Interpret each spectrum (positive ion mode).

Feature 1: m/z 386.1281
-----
[92.049,3.8] "C6H6N+"
[106.065,10.8] "C7H8N+"
[108.044,10.1] "C6H6NO+"
[133.076,2.2] "C8H9N2+"
[153.077,1.9]
[156.011,6.4] "C6H6NO2S+"
[157.048,4.3]
[171.014,2.1]
[202.097,2.6] "C11H12N3O+ (loss of C7H8N2O2S)"
[214.084,5.0]
[215.092,5.5] "C11H11N4O+ (loss of C7H9NO2S)"
[229.108,69.2] "C12H13N4O+ (loss of C6H7NO2S)"
[230.116,14.1] "C12H14N4O+•"
[231.124,20.3] "C12H15N4O+ (loss of C6H5NO2S)"
[293.069,2.1]
[305.127,1.9]
[320.150,3.1]
[386.128,100.0] "C18H20N5O3S+ (precursor)"
-----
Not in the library, but it fragments like Sulfapyrazole (Cc1cc(NS(=O)(=O)c2ccc(N)cc2)n(-c2ccccc2)n1) offset by +57.0215 = +C2H3NO. 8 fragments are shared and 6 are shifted. That gives C18H19N5O3S ([M+H]+). The formula is firmer than the structure. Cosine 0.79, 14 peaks. Elutes at 166 s.

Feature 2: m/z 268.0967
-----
[156.081,0.6]
[184.112,31.2] "C13H14N+ (loss of C3O3)"
[196.112,0.9]
[212.107,27.3] "C14H14NO+ (loss of C2O2)"
[240.101,1.2]
[268.096,100.0] "C16H14NO3+ (precursor)"
-----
The ion is C16H14NO3+. Likely class: Coumarins and derivatives. Estimated probability 0.96. Elutes at 168 s.

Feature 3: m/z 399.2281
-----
[86.096,100.0] "C5H12N+"
[212.107,3.4]
[268.097,62.5] "C16H14NO3+ (loss of C7H17NO)"
[286.108,11.1] "C16H16NO4+ (loss of C7H15N)"
[314.139,15.0] "C18H20NO4+ (loss of C5H11N)"
-----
Likely formula C23H30N2O4 ([M+H]+, ion C23H31N2O4+). Estimated probability 0.89. Elutes at 178 s.

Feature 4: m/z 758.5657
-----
[60.081,6.4] "C3H10N+"
[71.073,3.9]
[86.096,30.9] "C5H12N+"
[98.984,3.1]
[125.000,21.7] "C2H6O4P+"
[184.073,100.0] "C5H15NO4P+"
-----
[M+H]+ of PC 34:2, C42H80NO8P. Estimated probability 1.00. Elutes at 195 s.

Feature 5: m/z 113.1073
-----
[54.034,19.7] "C3H4N+ (loss of C3H9N)"
[56.050,4.8] "C3H6N+ (loss of C3H7N)"
[58.065,4.5] "C3H8N+ (loss of C3H5N)"
[60.045,5.7]
[62.929,16.5]
[68.050,4.5] "C4H6N+ (loss of C2H7N)"
[69.034,32.5]
[70.029,29.2]
[70.065,12.1] "C4H8N+ (loss of C2H5N)"
[81.044,4.5]
[83.060,100.0] "C4H7N2+ (loss of C2H6)"
[93.004,6.4]
[95.060,7.7]
[96.008,17.2]
[96.081,8.6] "C6H10N+ (loss of NH3)"
[102.009,7.8]
[103.956,24.9]
[113.107,71.2] "C6H13N2+ (precursor)"
-----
Likely formula C6H12N2 ([M+H]+, ion C6H13N2+). Estimated probability 0.95. Elutes at 242 s.
Possible structures for C6H12N2 [M+H]+ (probability): 1,4-Diazabicyclo[2.2.2]octane, C1CN2CCN1CC2, p=15%; 5,6-dimethyl-1,2,3,6-tetrahydropyrazine, CC1=NCCNC1C, p=4%; not listed, p=81%

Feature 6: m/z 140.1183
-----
[56.050,6.7] "C3H6N+ (loss of C4H8N2)"
[57.045,10.3] "C2H5N2+ (loss of C5H9N)"
[58.029,20.6]
[68.050,3.6]
[70.065,7.1] "C4H8N+ (loss of C3H6N2)"
[71.060,4.7] "C3H7N2+ (loss of C4H7N)"
[74.096,5.1] "C4H12N+ (loss of C3H2N2)"
[81.045,4.6] "C4H5N2+ (loss of C3H9N)"
[82.065,3.9]
[95.060,5.2] "C5H7N2+ (loss of C2H7N)"
[97.076,3.8]
[98.071,100.0] "C4H8N3+ (loss of C3H6)"
[99.055,20.6]
[99.092,3.4]
[122.071,52.8]
[123.055,3.6]
[123.091,3.8]
[140.118,25.1] "C7H14N3+ (precursor)"
-----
The ion is C7H14N3+. Estimated probability 1.00. Elutes at 244 s.

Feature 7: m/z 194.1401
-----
[68.050,18.7] "C4H6N+ (loss of C5H10N4)"
[70.065,32.9] "C4H8N+ (loss of C5H8N4)"
[81.045,20.3] "C4H5N2+ (loss of C5H11N3)"
[83.060,26.1] "C4H7N2+ (loss of C5H9N3)"
[85.076,29.5] "C4H9N2+ (loss of C5H7N3)"
[95.060,29.0] "C5H7N2+ (loss of C4H9N3)"
[109.076,23.6] "C6H9N2+ (loss of C3H7N3)"
[110.071,49.7] "C5H8N3+ (loss of C4H8N2)"
[111.092,44.1] "C6H11N2+ (loss of C3H5N3)"
[112.087,51.9] "C5H10N3+ (loss of C4H6N2)"
[114.066,19.5]
[120.081,50.0]
[135.044,34.3]
[136.087,100.0] "C7H10N3+ (loss of C2H6N2)"
[151.098,40.9] "C7H11N4+ (loss of C2H5N)"
[153.113,50.0] "C7H13N4+ (loss of C2H3N)"
[177.113,37.4]
[194.140,97.6] "C9H16N5+ (precursor)"
-----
Ion formula probably C9H16N5+. Estimated probability 0.83. Elutes at 307 s.

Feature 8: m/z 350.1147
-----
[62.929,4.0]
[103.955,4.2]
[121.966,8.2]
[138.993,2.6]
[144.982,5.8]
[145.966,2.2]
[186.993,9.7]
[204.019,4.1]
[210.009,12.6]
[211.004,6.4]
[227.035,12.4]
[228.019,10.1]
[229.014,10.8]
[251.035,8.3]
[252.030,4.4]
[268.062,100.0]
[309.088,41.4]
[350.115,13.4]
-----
No confident match or formula. Elutes at 334 s.

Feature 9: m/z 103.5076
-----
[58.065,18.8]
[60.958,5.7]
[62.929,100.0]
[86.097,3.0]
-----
No annotation. Elutes at 365 s.

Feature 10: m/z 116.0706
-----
[70.065,100.0] "C4H8N+ (loss of CH2O2)"
[74.938,13.1]
[92.948,3.6]
[116.071,20.9] "C5H10NO2+ (precursor)"
-----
The ion is C5H10NO2+. Likely class: Carboxylic acids and derivatives. May be an in-source fragment. Estimated probability 1.00. Elutes at 414 s.

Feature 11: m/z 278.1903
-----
[84.081,12.6] "C5H10N+ (loss of C15H14)"
[91.054,46.6] "C7H7+ (loss of C13H17N)"
[105.070,33.7] "C8H9+ (loss of C12H15N)"
[117.070,29.8] "C9H9+ (loss of C11H15N)"
[129.070,5.2] "C10H9+ (loss of C10H15N)"
[155.086,9.2] "C12H11+ (loss of C8H13N)"
[178.078,5.5] "C14H10+•"
[179.085,5.6] "C14H11+ (loss of C6H13N)"
[191.086,20.3] "C15H11+ (loss of C5H13N)"
[203.086,4.4]
[204.093,4.7] "C16H12+•"
[205.101,10.4] "C16H13+ (loss of C4H11N)"
[208.883,7.7]
[218.109,12.3] "C17H14+•"
[233.132,29.6] "C18H17+ (loss of C2H7N)"
[236.878,8.6]
[254.885,4.2]
[278.190,100.0] "C20H24N+ (precursor)"
-----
The ion is C20H24N+. Likely class: Dibenzocycloheptenes. Estimated probability 1.00. Elutes at 418 s.

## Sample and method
Species: Mus musculus
Mass spectrometer: Q Exactive
Method: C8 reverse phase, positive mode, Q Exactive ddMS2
Data set: Mice GIMap Small-Intestine Positive
